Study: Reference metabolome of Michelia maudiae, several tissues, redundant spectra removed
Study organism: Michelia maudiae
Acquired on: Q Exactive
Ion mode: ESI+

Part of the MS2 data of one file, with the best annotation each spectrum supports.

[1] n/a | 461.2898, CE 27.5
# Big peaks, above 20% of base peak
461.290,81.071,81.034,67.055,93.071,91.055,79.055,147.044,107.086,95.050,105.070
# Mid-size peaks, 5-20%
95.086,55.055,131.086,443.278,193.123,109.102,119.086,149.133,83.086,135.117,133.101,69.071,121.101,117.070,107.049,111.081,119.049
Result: The ion is C27H41O6+. Confidence 0.97.
Fragment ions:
- 55.055 C4H7+
- 67.055 C5H7+
- 69.071 C5H9+
- 79.055 C6H7+
- 81.034 C5H5O+
- 81.071 C6H9+
- 83.086 C6H11+
- 91.055 C7H7+
- 93.071 C7H9+
- 95.050 C6H7O+
- 95.086 C7H11+
- 105.070 C8H9+
- 107.049 C7H7O+
- 107.086 C8H11+
- 109.102 C8H13+
- 111.081 C7H11O+
- 117.070 C9H9+
- 119.049 C8H7O+
- 119.086 C9H11+
- 121.101 C9H13+
- 131.086 C10H11+
- 133.101 C10H13+
- 135.117 C10H15+
- 147.044 C9H7O2+
- 149.133 C11H17+
- 193.123 C12H17O2+
- 461.290 C27H41O6+ (precursor)

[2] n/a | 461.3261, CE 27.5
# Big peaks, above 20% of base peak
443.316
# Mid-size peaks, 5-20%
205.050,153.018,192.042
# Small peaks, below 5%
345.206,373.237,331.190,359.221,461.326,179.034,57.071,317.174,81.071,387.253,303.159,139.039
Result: The ion is C28H45O5+. Confidence 1.00.
Fragment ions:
- 153.018 C7H5O4+
- 205.050 C11H9O4+
- 443.316 C28H43O4+
- 461.326 C28H45O5+ (precursor)

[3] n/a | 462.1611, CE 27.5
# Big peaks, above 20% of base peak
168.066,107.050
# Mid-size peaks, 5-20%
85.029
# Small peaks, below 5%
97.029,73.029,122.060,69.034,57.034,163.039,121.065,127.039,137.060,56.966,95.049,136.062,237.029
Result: The ion is C19H28NO12+. Confidence 0.99.
Fragment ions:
- 69.034 C4H5O+
- 73.029 C3H5O2+
- 85.029 C4H5O2+
- 97.029 C5H5O2+
- 107.050 C7H7O+
- 122.060 C7H8NO+
- 168.066 C8H10NO3+

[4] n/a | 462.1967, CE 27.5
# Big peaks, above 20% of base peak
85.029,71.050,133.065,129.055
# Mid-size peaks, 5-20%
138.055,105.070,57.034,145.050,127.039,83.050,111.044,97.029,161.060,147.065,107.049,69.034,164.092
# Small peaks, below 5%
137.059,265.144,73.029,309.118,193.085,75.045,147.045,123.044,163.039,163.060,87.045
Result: Likely formula C20H28O11 ([M+NH4]+, ion C20H32NO11+). Likely class: Organooxygen compounds. Confidence 0.95.
Fragment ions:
- 57.034 C3H5O+
- 69.034 C4H5O+
- 71.050 C4H7O+
- 83.050 C5H7O+
- 85.029 C4H5O2+
- 97.029 C5H5O2+
- 105.070 C8H9+
- 107.049 C7H7O+
- 111.044 C6H7O2+
- 127.039 C6H7O3+
- 129.055 C6H9O3+
- 133.065 C9H9O+
- 145.050 C6H9O4+
- 147.065 C6H11O4+
- 161.060 C10H9O2+
- 164.092 C6H14NO4+

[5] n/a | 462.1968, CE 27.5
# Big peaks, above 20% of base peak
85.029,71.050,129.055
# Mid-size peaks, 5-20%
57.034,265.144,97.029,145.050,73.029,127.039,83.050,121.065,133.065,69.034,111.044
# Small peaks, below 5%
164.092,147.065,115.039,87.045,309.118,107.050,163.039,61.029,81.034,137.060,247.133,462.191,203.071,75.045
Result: Likely formula C20H28O11 ([M+NH4]+, ion C20H32NO11+). Likely class: Organooxygen compounds. Confidence 0.97.
Fragment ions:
- 57.034 C3H5O+
- 69.034 C4H5O+
- 71.050 C4H7O+
- 73.029 C3H5O2+
- 83.050 C5H7O+
- 85.029 C4H5O2+
- 97.029 C5H5O2+
- 111.044 C6H7O2+
- 115.039 C5H7O3+
- 121.065 C8H9O+
- 127.039 C6H7O3+
- 129.055 C6H9O3+
- 133.065 C9H9O+
- 145.050 C6H9O4+
- 147.065 C6H11O4+
- 164.092 C6H14NO4+
- 265.144 C15H21O4+

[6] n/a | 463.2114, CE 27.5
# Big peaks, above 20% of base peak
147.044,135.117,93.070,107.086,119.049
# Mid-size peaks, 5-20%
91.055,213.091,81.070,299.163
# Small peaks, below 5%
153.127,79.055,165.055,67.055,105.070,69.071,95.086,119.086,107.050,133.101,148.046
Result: The ion is C28H31O6+. Confidence 0.96.
Fragment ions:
- 79.055 C6H7+
- 81.070 C6H9+
- 91.055 C7H7+
- 93.070 C7H9+
- 107.086 C8H11+
- 119.049 C8H7O+
- 135.117 C10H15+
- 147.044 C9H7O2+
- 153.127 C10H17O+
- 213.091 C14H13O2+

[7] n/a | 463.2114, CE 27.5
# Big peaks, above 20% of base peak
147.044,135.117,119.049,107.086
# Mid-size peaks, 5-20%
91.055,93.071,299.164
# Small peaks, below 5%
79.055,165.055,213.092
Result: The ion is C28H31O6+. Confidence 0.96.
Fragment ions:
- 79.055 C6H7+
- 91.055 C7H7+
- 93.071 C7H9+
- 107.086 C8H11+
- 119.049 C8H7O+
- 135.117 C10H15+
- 147.044 C9H7O2+
- 299.164 C19H23O3+

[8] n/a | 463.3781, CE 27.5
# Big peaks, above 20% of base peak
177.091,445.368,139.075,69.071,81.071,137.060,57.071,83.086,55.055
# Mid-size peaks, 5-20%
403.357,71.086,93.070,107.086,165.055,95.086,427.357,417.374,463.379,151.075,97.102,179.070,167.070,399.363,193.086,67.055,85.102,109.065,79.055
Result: The ion is C29H51O4+. Confidence 0.99.
Fragment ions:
- 55.055 C4H7+
- 57.071 C4H9+
- 67.055 C5H7+
- 69.071 C5H9+
- 71.086 C5H11+
- 79.055 C6H7+
- 81.071 C6H9+
- 83.086 C6H11+
- 85.102 C6H13+
- 93.070 C7H9+
- 95.086 C7H11+
- 97.102 C7H13+
- 107.086 C8H11+
- 109.065 C7H9O+
- 137.060 C8H9O2+
- 139.075 C8H11O2+
- 151.075 C9H11O2+
- 165.055 C9H9O3+
- 167.070 C9H11O3+
- 177.091 C11H13O2+
- 179.070 C10H11O3+
- 193.086 C11H13O3+
- 399.363 C28H47O+
- 403.357 C27H47O2+
- 417.374 C28H49O2+
- 427.357 C29H47O2+
- 445.368 C29H49O3+
- 463.379 C29H51O4+ (precursor)

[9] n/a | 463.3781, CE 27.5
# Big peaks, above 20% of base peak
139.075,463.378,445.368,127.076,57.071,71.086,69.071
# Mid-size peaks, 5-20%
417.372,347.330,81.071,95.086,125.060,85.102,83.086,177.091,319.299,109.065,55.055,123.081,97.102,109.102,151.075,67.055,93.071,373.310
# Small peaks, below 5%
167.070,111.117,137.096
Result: The ion is C29H51O4+. Confidence 0.98.
Fragment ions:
- 55.055 C4H7+
- 57.071 C4H9+
- 67.055 C5H7+
- 69.071 C5H9+
- 71.086 C5H11+
- 81.071 C6H9+
- 83.086 C6H11+
- 85.102 C6H13+
- 93.071 C7H9+
- 95.086 C7H11+
- 97.102 C7H13+
- 109.065 C7H9O+
- 109.102 C8H13+
- 111.117 C8H15+
- 123.081 C8H11O+
- 125.060 C7H9O2+
- 127.076 C7H11O2+
- 137.096 C9H13O+
- 139.075 C8H11O2+
- 151.075 C9H11O2+
- 167.070 C9H11O3+
- 177.091 C11H13O2+
- 319.299 C22H39O+
- 347.330 C24H43O+
- 373.310 C25H41O2+
- 417.372 C28H49O2+
- 445.368 C29H49O3+
- 463.378 C29H51O4+ (precursor)

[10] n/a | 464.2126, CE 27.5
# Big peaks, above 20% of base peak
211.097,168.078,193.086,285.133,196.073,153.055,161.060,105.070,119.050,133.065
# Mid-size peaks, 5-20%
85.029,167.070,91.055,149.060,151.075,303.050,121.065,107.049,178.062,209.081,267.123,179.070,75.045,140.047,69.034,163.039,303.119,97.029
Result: Likely formula C20H30O11 ([M+NH4]+, ion C20H34NO11+). Confidence 0.98.
Fragment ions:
- 69.034 C4H5O+
- 75.045 C3H7O2+
- 85.029 C4H5O2+
- 91.055 C7H7+
- 97.029 C5H5O2+
- 105.070 C8H9+
- 107.049 C7H7O+
- 119.050 C8H7O+
- 121.065 C8H9O+
- 133.065 C9H9O+
- 149.060 C9H9O2+
- 151.075 C9H11O2+
- 153.055 C8H9O3+
- 161.060 C10H9O2+
- 163.039 C9H7O3+
- 167.070 C9H11O3+
- 168.078 C9H12O3+•
- 178.062 C10H10O3+•
- 179.070 C10H11O3+
- 193.086 C11H13O3+
- 196.073 C10H12O4+•
- 209.081 C11H13O4+
- 211.097 C11H15O4+
- 267.123 C14H19O5+
- 285.133 C14H21O6+

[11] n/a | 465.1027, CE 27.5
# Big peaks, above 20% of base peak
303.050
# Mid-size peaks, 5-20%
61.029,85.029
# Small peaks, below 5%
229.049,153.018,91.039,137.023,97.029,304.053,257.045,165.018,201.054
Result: [M+H]+ of Hyperoside (C21H20O12); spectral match. O=c1c(OC2OC(CO)C(O)C(O)C2O)c(-c2ccc(O)c(O)c2)oc2cc(O)cc(O)c12 Could also be Isoquercitroside (O=c1c(OC2OC(C(O)CO)C(O)C2O)c(-c2ccc(O)c(O)c2)oc2cc(O)cc(O)c12). (Phenylpropanoids and polyketides > Flavonoids).
Fragment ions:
- 61.029 C2H5O2+
- 85.029 C4H5O2+
- 91.039 C3H7O3+
- 97.029 C5H5O2+
- 137.023 C7H5O3+
- 153.018 C7H5O4+
- 165.018 C8H5O4+
- 201.054 C12H9O3+
- 229.049 C13H9O4+
- 257.045 C14H9O5+
- 303.050 C15H11O7+

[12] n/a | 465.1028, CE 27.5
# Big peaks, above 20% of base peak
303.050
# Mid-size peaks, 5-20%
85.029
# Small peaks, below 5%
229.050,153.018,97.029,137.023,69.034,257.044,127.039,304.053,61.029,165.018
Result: Hyperoside, C21H20O12, [M+H]+, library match (level 2). SMILES Oc1cc(-c2oc3cc(O)cc(O)c3c(=O)c2OC2OC(CO)C(O)C(O)C2O)ccc1O The spectrum does not separate it from Isoquercitroside (O=c1c(OC2OC(C(O)CO)C(O)C2O)c(-c2ccc(O)c(O)c2)oc2cc(O)cc(O)c12). Compound class: Flavonoids.
Fragment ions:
- 61.029 C2H5O2+
- 69.034 C4H5O+
- 85.029 C4H5O2+
- 97.029 C5H5O2+
- 127.039 C6H7O3+
- 137.023 C7H5O3+
- 153.018 C7H5O4+
- 165.018 C8H5O4+
- 229.050 C13H9O4+
- 257.044 C14H9O5+
- 303.050 C15H11O7+
